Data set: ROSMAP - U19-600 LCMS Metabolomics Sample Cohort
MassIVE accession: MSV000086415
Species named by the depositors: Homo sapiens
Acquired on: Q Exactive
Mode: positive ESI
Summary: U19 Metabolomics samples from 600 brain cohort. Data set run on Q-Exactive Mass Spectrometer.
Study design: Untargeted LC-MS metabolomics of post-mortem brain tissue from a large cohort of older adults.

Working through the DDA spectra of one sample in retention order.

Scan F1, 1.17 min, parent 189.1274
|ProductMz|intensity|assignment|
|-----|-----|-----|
|81.0704|67|C6H9+ loss of C7H8O|
|84.9602|34||
|103.9558|46||
|105.0702|224|C8H9+ loss of C5H8O|
|105.9632|97||
|107.0859|43|C8H11+ loss of C5H6O|
|108.0811|90||
|109.0652|39||
|110.0603|36||
|111.0807|43|C7H11O+ loss of C6H6|
|118.9495|37||
|119.0857|84|C9H11+ loss of C4H6O|
|121.9663|72||
|125.0596|34||
|127.0753|102||
|129.0547|34||
|130.0497|56||
|131.0856|84|C10H11+ loss of C3H6O|
|137.0596|151||
|139.9822|38||
|141.0910|40||
|143.0857|48|C11H11+ loss of C2H6O|
|145.1012|180|C11H13+ loss of C2H4O|
|146.1091|54||
|147.1168|999|C11H15+ loss of C2H2O|
|148.1199|143||
|148.9768|55||
|155.0702|96||
|156.0934|167|C12H12+•|
|166.9428|48||
|166.9874|40||
|167.9772|40||
|171.1167|413|C13H15+ loss of H2O|
|172.1200|58||
|173.0807|160||
|189.1272|362|precursor|
Assignment: The ion is C13H17O+.

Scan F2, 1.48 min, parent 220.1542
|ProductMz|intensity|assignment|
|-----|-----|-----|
|56.0503|70||
|59.8924|32||
|61.0115|81||
|79.0549|43|C6H7+ loss of C4H15NO4|
|85.0653|762|C5H9O+ loss of C5H13NO3|
|87.0447|46|C4H7O2+ loss of C6H15NO2|
|90.0900|35||
|90.9773|102||
|93.0703|36||
|95.0861|73|C7H11+ loss of C3H11NO4|
|104.0533|207||
|107.0860|129|C8H11+ loss of C2H11NO4|
|109.0652|145|C7H9O+ loss of C3H13NO3|
|121.1015|124|C9H13+ loss of CH9NO4|
|123.0810|60|C8H11O+ loss of C2H11NO3|
|125.0962|90|C8H13O+ loss of C2H9NO3|
|128.0707|226||
|131.0857|75|C10H11+ loss of H11NO4|
|133.0321|34||
|138.8428|33||
|139.1119|63|C9H15O+ loss of CH7NO3|
|141.1714|30||
|145.1645|36||
|149.0962|167|C10H13O+ loss of H9NO3|
|150.0583|48||
|167.1067|999|C10H15O2+ loss of 2 H2O + NH3|
|168.1102|134||
|174.0762|231||
|176.0741|37||
|185.1174|197|C10H17O3+ loss of H2O + NH3|
|215.8213|37||
Assignment: Likely formula C10H18O4 ([M+NH4]+, ion C10H22NO4+).

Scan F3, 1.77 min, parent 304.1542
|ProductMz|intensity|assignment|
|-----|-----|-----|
|61.0907|70||
|66.9543|55||
|84.0450|113|C4H6NO+|
|88.0399|197|C3H6NO2+|
|90.9771|116||
|98.0604|95|C5H8NO+|
|102.0554|169|C4H8NO2+|
|103.0545|80|C8H7+|
|103.0617|95||
|105.0723|63||
|110.0967|99|C7H12N+ loss of C10H10O4|
|119.9081|74||
|121.0648|416|C8H9O+ loss of C9H13NO3|
|130.0498|298|C5H8NO3+ loss of C12H14O|
|138.0912|999|C8H12NO+ loss of C9H10O3|
|139.0950|112||
|148.0604|369|C5H10NO4+ loss of C12H12|
|156.1019|759|C8H14NO2+ loss of C9H8O2|
|208.8831|184||
|226.8931|147||
|232.9664|66||
|253.8802|139||
|272.8554|60||
|304.1541|692|precursor|
Assignment: Likely formula C17H21NO4 ([M+H]+, ion C17H22NO4+).
Structure candidates for C17H21NO4 [M+H]+, most likely first: CN1C2CC(OC(=O)C(O)Cc3ccccc3)CC1C1OC12, p=0.11; CN1C2CC3OC3C1CC2OC(=O)C(CO)c1ccccc1, p=0.05; not listed, p=0.84

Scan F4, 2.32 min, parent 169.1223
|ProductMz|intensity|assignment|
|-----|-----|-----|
|55.0550|369|C4H7+ loss of C6H10O2|
|57.0343|109|C3H5O+ loss of C7H12O|
|67.0549|307|C5H7+ loss of C5H10O2|
|69.0707|121|C5H9+ loss of C5H8O2|
|71.0499|154|C4H7O+ loss of C6H10O|
|79.0548|460|C6H7+ loss of C4H10O2|
|81.0704|356|C6H9+ loss of C4H8O2|
|83.0861|590|C6H11+ loss of C4H6O2|
|88.9532|170||
|89.0716|133||
|91.0548|114|C7H7+ loss of C3H10O2|
|93.0703|502|C7H9+ loss of C3H8O2|
|95.0861|138|C7H11+ loss of C3H6O2|
|97.0654|110|C6H9O+ loss of C4H8O|
|97.1016|732|C7H13+ loss of C3H4O2|
|99.0445|396|C5H7O2+ loss of C5H10|
|100.1123|203||
|105.0704|113|C8H9+ loss of C2H8O2|
|107.0859|919|C8H11+ loss of C2H6O2|
|109.0651|425|C7H9O+ loss of C3H8O|
|109.1016|175|C8H13+ loss of C2H4O2|
|111.0444|182|C6H7O2+ loss of C4H10|
|111.0807|427|C7H11O+ loss of C3H6O|
|117.0701|103|C9H9+ loss of CH8O2|
|118.0352|152||
|123.0806|268|C8H11O+ loss of C2H6O|
|124.1122|311||
|125.0962|999|C8H13O+ loss of C2H4O|
|127.0757|122|C7H11O2+ loss of C3H6|
|128.0195|267||
|135.0805|504|C9H11O+ loss of CH6O|
|142.1228|164||
|146.0298|345||
|151.0756|139||
|152.1072|122||
|153.0910|279|C9H13O2+ loss of CH4|
Assignment: The ion is C10H17O2+.

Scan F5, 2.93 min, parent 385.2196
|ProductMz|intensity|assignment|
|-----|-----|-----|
|52.0410|38||
|70.0332|49||
|73.0291|60|C3H5O2+|
|81.0705|53|C6H9+|
|83.0498|71|C5H7O+|
|87.0445|194|C4H7O2+|
|89.0602|215|C4H9O2+|
|91.0462|53||
|91.8881|75||
|94.9055|45||
|95.0495|56|C6H7O+|
|95.0860|68|C7H11+|
|99.0444|99|C5H7O2+|
|103.0392|50|C4H7O3+|
|105.9547|47||
|107.0859|100|C8H11+|
|109.0651|150|C7H9O+|
|111.0807|99|C7H11O+|
|121.1009|71|C9H13+|
|123.0807|109|C8H11O+|
|125.0597|94|C7H9O2+|
|125.0962|83|C8H13O+|
|129.0548|61|C6H9O3+|
|133.0860|141|C6H13O3+|
|137.0963|71|C9H13O+|
|155.1062|59|C9H15O2+|
|160.9913|48||
|163.1114|61|C11H15O+|
|165.0911|74|C10H13O2+|
|179.1064|67|C11H15O2+|
|211.0102|53||
|223.1328|96||
|239.0004|60||
|385.2192|999|precursor|
Assignment: The ion is C18H34NaO7+. This ion alone may not settle the call.

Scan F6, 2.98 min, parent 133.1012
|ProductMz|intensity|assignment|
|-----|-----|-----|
|55.0550|7|C4H7+ loss of C6H6|
|74.0242|11||
|79.0548|15|C6H7+ loss of C4H6|
|86.0970|36||
|87.1002|6||
|88.0220|27||
|88.0398|5||
|89.0026|7||
|91.0547|61|C7H7+ loss of C3H6|
|93.0703|38|C7H9+ loss of C3H4|
|105.0702|164|C8H9+ loss of C2H4|
|106.0734|15||
|106.9921|6||
|107.0858|51|C8H11+ loss of C2H2|
|109.0650|6||
|115.0544|16||
|117.0699|9|C9H9+ loss of CH4|
|118.0779|15||
|125.0028|6||
|131.0855|23||
|133.1012|999|precursor|
Assignment: Formula only (level 4): ion C10H13+; adduct uncertain.

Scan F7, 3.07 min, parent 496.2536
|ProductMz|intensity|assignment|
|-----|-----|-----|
|58.0763|39||
|78.0585|42||
|81.0704|47|C6H9+|
|82.0520|41||
|87.0446|87|C4H7O2+|
|89.0602|104|C4H9O2+|
|107.0495|999|C7H7O+|
|108.0527|68||
|133.0416|38||
|133.0648|168|C9H9O+|
|147.0803|126|C10H11O+|
|161.0960|60|C11H13O+|
|187.1116|278|C13H15O+|
|221.0814|42|C12H13O4+|
|257.9146|45||
|281.1532|216||
|386.2521|40||
|463.5485|41||
|470.4058|42||
Assignment: Likely formula C25H34O9 ([M+NH4]+, ion C25H38NO9+).
Structure candidates for C25H34O9 [M+NH4]+, most likely first: OCC1OC(OC(CCc2ccc(O)cc2)CC(O)CCc2ccc(O)cc2)C(O)C(O)C1O, p=0.52; OCC1OC(OC(CCc2ccc(O)cc2)C(O)CCCc2ccc(O)cc2)C(O)C(O)C1O, p=0.06; not listed, p=0.42

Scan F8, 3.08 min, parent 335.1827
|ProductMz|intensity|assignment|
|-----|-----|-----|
|67.0549|15|C5H7+|
|81.0704|19|C6H9+|
|85.0652|14|C5H9O+|
|91.8880|12||
|93.0702|13|C7H9+|
|95.0496|24|C6H7O+|
|99.0443|23|C5H7O2+|
|100.0219|13||
|107.0858|13|C8H11+|
|109.0651|15|C7H9O+|
|109.1017|16|C8H13+|
|111.0443|24|C6H7O2+|
|111.0807|25|C7H11O+|
|121.1011|11|C9H13+|
|123.0804|16|C8H11O+|
|125.0961|16|C8H13O+|
|135.1168|10|C10H15+|
|139.0754|11|C8H11O2+ loss of C9H17NaO3|
|145.1010|14|C11H13+ loss of C6H15NaO5|
|146.0268|27||
|147.0304|10||
|147.1164|13|C11H15+ loss of C6H13NaO5|
|149.0960|14|C10H13O+ loss of C7H15NaO4|
|159.1163|10|C12H15+ loss of C5H13NaO5|
|163.1119|48|C11H15O+ loss of C6H13NaO4|
|181.1219|43|C11H17O2+ loss of C6H11NaO3|
|191.1068|48|C12H15O2+ loss of C5H13NaO3|
|193.1215|12||
|227.1275|42|C12H19O4+ loss of C5H9NaO|
|251.1252|32|C12H20NaO4+ loss of C5H8O|
|252.1282|11||
|277.1913|11||
|283.1537|97|C15H23O5+ loss of C2H5Na|
|301.1644|65||
|317.1720|29|C17H26NaO4+ loss of H2O|
|335.1824|999|precursor|
Assignment: The ion is C17H28NaO5+. This ion alone may not settle the call.

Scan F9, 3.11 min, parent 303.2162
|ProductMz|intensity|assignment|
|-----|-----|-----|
|71.0498|163|C4H7O+|
|81.0705|132|C6H9+|
|85.0654|141|C5H9O+|
|93.0704|141|C7H9+|
|95.0860|128|C7H11+|
|97.0652|393|C6H9O+|
|99.0445|113|C5H7O2+|
|99.0809|140|C6H11O+|
|107.0860|221|C8H11+ loss of C8H20O5|
|109.0651|152|C7H9O+ loss of C9H22O4|
|109.1015|126|C8H13+ loss of C8H18O5|
|111.0806|169|C7H11O+ loss of C9H20O4|
|119.0857|117|C9H11+ loss of C7H20O5|
|121.1014|160|C9H13+ loss of C7H18O5|
|123.0806|117|C8H11O+ loss of C8H20O4|
|125.0960|157|C8H13O+ loss of C8H18O4|
|127.0755|153|C7H11O2+ loss of C9H20O3|
|127.1118|322|C8H15O+ loss of C8H16O4|
|133.1015|122|C10H13+ loss of C6H18O5|
|137.0961|125|C9H13O+ loss of C7H18O4|
|143.1067|181|C8H15O2+ loss of C8H16O3|
|145.1012|165|C11H13+ loss of C5H18O5|
|147.1169|184|C11H15+ loss of C5H16O5|
|151.1119|205|C10H15O+ loss of C6H16O4|
|155.1066|403|C9H15O2+ loss of C7H16O3|
|163.1117|900|C11H15O+ loss of C5H16O4|
|164.1152|128||
|165.1276|269|C11H17O+ loss of C5H14O4|
|169.1221|114|C10H17O2+ loss of C6H14O3|
|181.1223|742||
|237.1847|113|C15H25O2+ loss of CH6O3|
|249.1847|999|C16H25O2+ loss of 3 H2O|
|250.1882|247||
|267.1953|793|C16H27O3+ loss of 2 H2O|
|268.1988|216||
|285.2050|160||
Assignment: Likely formula C16H30O5 ([M+H]+, ion C16H31O5+).

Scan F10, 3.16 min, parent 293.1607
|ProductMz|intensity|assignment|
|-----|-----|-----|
|69.0706|46|C5H9+|
|71.0498|47|C4H7O+|
|81.0704|53|C6H9+|
|83.0497|30||
|85.0653|57|C5H9O+|
|93.0703|68|C7H9+|
|95.0859|62|C7H11+ loss of C7H10N4O3|
|99.0445|100|C5H7O2+ loss of C9H14N4O|
|105.0701|36||
|107.0858|53|C8H11+ loss of C6H10N4O3|
|109.0652|54|C7H9O+ loss of C7H12N4O2|
|109.1015|45|C8H13+ loss of C6H8N4O3|
|119.0856|60|C9H11+ loss of C5H10N4O3|
|121.1015|27||
|123.0805|38||
|125.0961|40||
|127.0754|25||
|127.1118|70|C8H15O+ loss of C6H6N4O2|
|133.1013|47|C10H13+ loss of C4H8N4O3|
|135.0806|28||
|135.1169|51|C10H15+ loss of C4H6N4O3|
|137.0458|999|C5H5N4O+ loss of C9H16O2|
|137.0962|31||
|138.0491|50||
|139.1116|60|C9H15O+ loss of C5H6N4O2|
|147.1168|55|C11H15+ loss of C3H6N4O3|
|149.0959|33||
|153.0910|49|C9H13O2+ loss of C5H8N4O|
|157.1011|28||
|159.1169|38||
|175.0613|25||
|175.1482|34||
|189.1273|27||
|275.1501|52|C14H19N4O2+ loss of H2O|
|275.1998|26||
|293.1601|474|precursor|
Assignment: Formula only (level 4): C14H20N4O3, [M+H]+.

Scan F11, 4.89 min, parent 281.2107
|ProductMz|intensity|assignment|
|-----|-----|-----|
|51.9042|86||
|55.0551|240|C4H7+|
|57.0706|533|C4H9+|
|60.0451|363||
|67.0549|204|C5H7+|
|67.0939|121||
|68.0274|91||
|69.0706|577|C5H9+|
|71.0862|447|C5H11+|
|72.0504|88||
|79.0551|105|C6H7+|
|81.0704|211|C6H9+|
|82.9454|320||
|83.0861|999|C6H11+ loss of C11H18O3|
|85.1017|123|C6H13+ loss of C11H16O3|
|90.9772|176||
|91.8882|221||
|95.0496|101|C6H7O+ loss of C11H22O2|
|95.0859|188|C7H11+ loss of C10H18O3|
|97.1017|601|C7H13+ loss of C10H16O3|
|107.0858|174|C8H11+ loss of C9H18O3|
|109.1014|140|C8H13+ loss of C9H16O3|
|111.1170|285|C8H15+ loss of C9H14O3|
|123.0802|131|C8H11O+ loss of C9H18O2|
|149.0957|118|C10H13O+ loss of C7H16O2|
|151.1117|336|C10H15O+ loss of C7H14O2|
|164.9298|130||
|165.1268|114|C11H17O+ loss of C6H12O2|
|200.2008|128||
|240.2686|976||
|263.2003|444|C17H27O2+ loss of H2O|
|281.2105|714|precursor|
Assignment: The ion is C17H29O3+.

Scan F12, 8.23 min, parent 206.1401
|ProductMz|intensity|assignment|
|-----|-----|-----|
|52.0254|26||
|58.0659|41|C3H8N+ loss of C7H8N4|
|61.0792|27||
|73.0655|164||
|80.9484|48||
|83.0609|243|C4H7N2+ loss of C6H9N3|
|104.1382|29||
|107.0607|226|C6H7N2+ loss of C4H9N3|
|115.9643|784||
|124.0870|431|C6H10N3+ loss of C4H6N2|
|125.0710|40||
|133.9747|143||
|148.0869|376|C8H10N3+ loss of C2H6N2|
|149.0706|74||
|149.0821|41|C7H9N4+ loss of C3H7N|
|149.0904|40||
|165.1134|999|C8H13N4+ loss of C2H3N|
|165.9908|71||
|166.0975|302||
|166.1168|91||
|167.0818|73||
|168.1018|30||
|172.0864|31||
|174.2041|31||
|189.1135|187|C10H13N4+ loss of NH3|
|190.0974|293||
|206.1398|68|precursor|
Assignment: The ion is C10H16N5+.
